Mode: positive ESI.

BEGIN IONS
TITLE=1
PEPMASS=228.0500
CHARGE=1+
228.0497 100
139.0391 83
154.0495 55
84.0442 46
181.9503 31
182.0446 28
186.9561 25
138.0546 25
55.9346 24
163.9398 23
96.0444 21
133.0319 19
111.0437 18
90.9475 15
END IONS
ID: Ion formula C9H10NO6+; adduct and structure open. Elutes at 2.0 min.
Peaks: 228.0497 precursor | 182.0446 C8H8NO4+ (CH2O2 lost) | 154.0495 C7H8NO3+ (C2H2O3 lost) | 139.0391 C7H7O3+ (C2H3NO3 lost) | 138.0546 C7H8NO2+ (C2H2O4 lost) | 111.0437 C6H7O2+ | 96.0444 C5H6NO+ | 84.0442 C4H6NO+

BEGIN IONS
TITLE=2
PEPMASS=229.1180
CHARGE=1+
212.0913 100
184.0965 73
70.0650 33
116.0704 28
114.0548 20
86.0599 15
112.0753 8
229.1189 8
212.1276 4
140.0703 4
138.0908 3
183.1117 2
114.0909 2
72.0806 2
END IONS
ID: C10H17N2O4+; most likely C10H16N2O4 as [M+H]+. No structure assigned. Elutes at 2.0 min.
Peaks: 229.1189 precursor | 212.0913 C10H14NO4+ (NH3 lost) | 184.0965 C9H14NO3+ (CH3NO lost) | 140.0703 C7H10NO2+ (C3H7NO2 lost) | 116.0704 C5H10NO2+ | 114.0548 C5H8NO2+ | 112.0753 C6H10NO+ | 86.0599 C4H8NO+ | 70.0650 C4H8N+
Chance of each structure for C10H16N2O4 [M+H]+: 21% NC(=O)CCCC(=O)N1CCCC1C(=O)O (in silico) | 79% not listed

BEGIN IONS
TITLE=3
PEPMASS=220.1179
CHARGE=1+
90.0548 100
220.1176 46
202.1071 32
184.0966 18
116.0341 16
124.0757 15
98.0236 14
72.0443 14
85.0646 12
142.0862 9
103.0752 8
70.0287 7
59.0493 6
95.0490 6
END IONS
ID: C9H17NO5, seen as [M+H]+. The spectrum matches pantothenic acid, CC(C)(CO)C(O)C(=O)NCCC(=O)O (MSI level 2). Elutes at 1.9 min.
Peaks: 220.1176 precursor | 202.1071 C9H16NO4+ (H2O lost) | 184.0966 C9H14NO3+ (2 H2O lost) | 142.0862 C7H12NO2+ (C2H6O3 lost) | 124.0757 C7H10NO+ (C2H8O4 lost) | 116.0341 C4H6NO3+ from *C(=O)NCCC(=O)O | 103.0752 C5H11O2+ from *C(O)C(C)(C)CO | 98.0236 C4H4NO2+ | 95.0490 C6H7O+ | 90.0548 C3H8NO2+ | 85.0646 C5H9O+ | 72.0443 C3H6NO+ | 70.0287 C3H4NO+ | 59.0493 C3H7O+

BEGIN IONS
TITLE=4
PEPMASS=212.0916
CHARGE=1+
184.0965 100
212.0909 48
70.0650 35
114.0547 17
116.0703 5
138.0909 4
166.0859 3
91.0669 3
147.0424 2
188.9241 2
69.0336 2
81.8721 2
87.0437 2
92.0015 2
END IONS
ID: Ion formula C10H14NO4+; adduct and structure open. Elutes at 2.0 min.
Peaks: 212.0909 precursor | 184.0965 C9H14NO3+ (CO lost) | 116.0703 C5H10NO2+ (C5H4O2 lost) | 114.0547 C5H8NO2+ (C5H6O2 lost) | 70.0650 C4H8N+

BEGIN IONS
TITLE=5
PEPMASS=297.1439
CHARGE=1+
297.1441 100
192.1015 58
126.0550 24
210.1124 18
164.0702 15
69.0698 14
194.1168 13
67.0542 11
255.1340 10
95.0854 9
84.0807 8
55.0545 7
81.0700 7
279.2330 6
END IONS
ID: C14H21N2O5+; most likely C14H20N2O5 as [M+H]+. No structure assigned. Elutes at 1.9 min.
Peaks: 297.1441 precursor | 255.1340 C12H19N2O4+ (C2H2O lost) | 210.1124 C11H16NO3+ (C3H5NO2 lost) | 194.1168 C11H16NO2+ | 192.1015 C11H14NO2+ | 164.0702 C9H10NO2+ | 126.0550 C6H8NO2+ | 95.0854 C7H11+ | 84.0807 C5H10N+ | 81.0700 C6H9+ | 69.0698 C5H9+ | 67.0542 C5H7+ | 55.0545 C4H7+
Chance of each structure for C14H20N2O5 [M+H]+: 7% CC(=O)NC(CCCCn1cc(O)c(=O)cc1C)C(=O)O (in silico) | 5% CC(=O)NC(CCCCn1ccc(=O)c(O)c1C)C(=O)O (in silico) | 4% CC(=O)NC(CCCCNCC(=O)c1ccco1)C(=O)O (in silico) | 84% not listed

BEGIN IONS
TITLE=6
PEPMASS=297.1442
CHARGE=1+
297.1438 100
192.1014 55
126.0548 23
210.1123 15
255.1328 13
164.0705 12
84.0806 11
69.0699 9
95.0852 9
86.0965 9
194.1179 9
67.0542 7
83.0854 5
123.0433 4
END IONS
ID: C14H21N2O5+; most likely C14H20N2O5 as [M+H]+. No structure assigned. Elutes at 2.0 min.
Peaks: 297.1438 precursor | 255.1328 C12H19N2O4+ (C2H2O lost) | 210.1123 C11H16NO3+ (C3H5NO2 lost) | 194.1179 C11H16NO2+ | 192.1014 C11H14NO2+ | 164.0705 C9H10NO2+ | 126.0548 C6H8NO2+ | 123.0433 C7H7O2+ | 95.0852 C7H11+ | 86.0965 C5H12N+ | 84.0806 C5H10N+ | 83.0854 C6H11+ | 69.0699 C5H9+ | 67.0542 C5H7+
Chance of each structure for C14H20N2O5 [M+H]+: 7% CC(=O)NC(CCCCn1cc(O)c(=O)cc1C)C(=O)O (in silico) | 5% CC(=O)NC(CCCCn1ccc(=O)c(O)c1C)C(=O)O (in silico) | 4% CC(=O)NC(CCCCNCC(=O)c1ccco1)C(=O)O (in silico) | 84% not listed

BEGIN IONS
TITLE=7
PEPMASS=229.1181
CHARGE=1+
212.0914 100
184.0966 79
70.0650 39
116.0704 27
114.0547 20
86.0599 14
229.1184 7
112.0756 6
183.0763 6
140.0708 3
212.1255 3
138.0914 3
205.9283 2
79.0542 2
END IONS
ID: C10H17N2O4+; most likely C10H16N2O4 as [M+H]+. No structure assigned. Elutes at 2.0 min.
Peaks: 229.1184 precursor | 212.0914 C10H14NO4+ (NH3 lost) | 184.0966 C9H14NO3+ (CH3NO lost) | 183.0763 C8H11N2O3+ (C2H6O lost) | 116.0704 C5H10NO2+ | 114.0547 C5H8NO2+ | 112.0756 C6H10NO+ | 86.0599 C4H8NO+ | 70.0650 C4H8N+
Chance of each structure for C10H16N2O4 [M+H]+: 21% NC(=O)CCCC(=O)N1CCCC1C(=O)O (in silico) | 79% not listed

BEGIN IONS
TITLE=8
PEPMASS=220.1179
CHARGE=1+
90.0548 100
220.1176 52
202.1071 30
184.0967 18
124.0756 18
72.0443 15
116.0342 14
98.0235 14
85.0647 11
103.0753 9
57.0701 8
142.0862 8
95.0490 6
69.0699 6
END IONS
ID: Neutral formula C9H17NO5 ([M+H]+); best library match pantothenic acid, SMILES CC(C)(CO)C(O)C(=O)NCCC(=O)O. Elutes at 2.0 min.
Peaks: 220.1176 precursor | 202.1071 C9H16NO4+ (H2O lost) | 184.0967 C9H14NO3+ (2 H2O lost) | 142.0862 C7H12NO2+ (C2H6O3 lost) | 124.0756 C7H10NO+ (C2H8O4 lost) | 116.0342 C4H6NO3+ from *C(=O)NCCC(=O)O | 103.0753 C5H11O2+ from *C(O)C(C)(C)CO | 98.0235 C4H4NO2+ | 95.0490 C6H7O+ | 90.0548 C3H8NO2+ | 85.0647 C5H9O+ | 72.0443 C3H6NO+ | 69.0699 C5H9+ | 57.0701 C4H9+

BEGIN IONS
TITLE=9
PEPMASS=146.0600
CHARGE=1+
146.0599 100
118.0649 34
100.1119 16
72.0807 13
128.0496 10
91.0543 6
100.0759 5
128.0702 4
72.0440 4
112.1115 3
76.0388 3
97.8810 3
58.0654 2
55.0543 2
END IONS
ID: Ion formula C9H8NO+; adduct and structure open. Class: Indoles and derivatives. Elutes at 2.0 min.
Peaks: 146.0599 precursor | 128.0496 C9H6N+ (H2O lost) | 118.0649 C8H8N+ (CO lost) | 91.0543 C7H7+ (C2HNO lost)

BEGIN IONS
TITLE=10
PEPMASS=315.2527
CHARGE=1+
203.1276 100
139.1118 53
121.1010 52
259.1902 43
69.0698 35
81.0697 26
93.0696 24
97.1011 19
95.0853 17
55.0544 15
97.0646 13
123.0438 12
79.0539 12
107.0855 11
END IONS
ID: Neutral formula C18H34O4 ([M+H]+); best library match Dibutyl sebacate, SMILES CCCCOC(=O)CCCCCCCCC(=O)OCCCC. Stereochemistry is not determined. Elutes at 2.0 min.
Peaks: 259.1902 C14H27O4+ from *OC(=O)CCCCCCCCC(=O)OCCCC | 203.1276 C10H19O4+ | 139.1118 C9H15O+ | 121.1010 C9H13+ | 107.0855 C8H11+ | 97.1011 C7H13+ | 97.0646 C6H9O+ | 95.0853 C7H11+ | 93.0696 C7H9+ | 81.0697 C6H9+ | 79.0539 C6H7+ | 69.0698 C5H9+ | 55.0544 C4H7+

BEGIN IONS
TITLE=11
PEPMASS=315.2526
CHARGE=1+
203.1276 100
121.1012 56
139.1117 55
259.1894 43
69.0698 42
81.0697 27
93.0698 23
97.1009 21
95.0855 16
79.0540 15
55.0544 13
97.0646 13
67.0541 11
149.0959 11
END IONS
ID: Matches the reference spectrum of Dibutyl sebacate. Formula C18H34O4, ion [M+H]+, structure CCCCOC(=O)CCCCCCCCC(=O)OCCCC. Elutes at 1.9 min.
Peaks: 259.1894 C14H27O4+ from *OC(=O)CCCCCCCCC(=O)OCCCC | 203.1276 C10H19O4+ | 149.0959 C10H13O+ | 139.1117 C9H15O+ | 121.1012 C9H13+ | 97.1009 C7H13+ | 97.0646 C6H9O+ | 95.0855 C7H11+ | 93.0698 C7H9+ | 81.0697 C6H9+ | 79.0540 C6H7+ | 69.0698 C5H9+ | 67.0541 C5H7+ | 55.0544 C4H7+

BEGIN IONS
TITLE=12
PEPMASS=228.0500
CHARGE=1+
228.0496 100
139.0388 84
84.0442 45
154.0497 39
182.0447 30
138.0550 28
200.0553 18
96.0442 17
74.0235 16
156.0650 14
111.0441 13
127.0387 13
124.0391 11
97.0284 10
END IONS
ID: Ion formula C9H10NO6+; adduct and structure open. Elutes at 1.9 min.
Peaks: 228.0496 precursor | 200.0553 C8H10NO5+ (CO lost) | 182.0447 C8H8NO4+ (CH2O2 lost) | 156.0650 C7H10NO3+ (C2O3 lost) | 154.0497 C7H8NO3+ (C2H2O3 lost) | 139.0388 C7H7O3+ (C2H3NO3 lost) | 138.0550 C7H8NO2+ (C2H2O4 lost) | 127.0387 C6H7O3+ | 124.0391 C6H6NO2+ | 111.0441 C6H7O2+ | 97.0284 C5H5O2+ | 96.0442 C5H6NO+ | 84.0442 C4H6NO+ | 74.0235 C2H4NO2+

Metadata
Organism: Mus musculus
Instrument: Q Exactive
Preparation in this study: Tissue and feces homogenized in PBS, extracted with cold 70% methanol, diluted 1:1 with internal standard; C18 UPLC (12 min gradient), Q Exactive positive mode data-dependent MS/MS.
Extract: 70% methanol
Genotype: heterozygous Baat knockout
Material: feces
Dataset: BAAT knockout mouse metabolome
Repository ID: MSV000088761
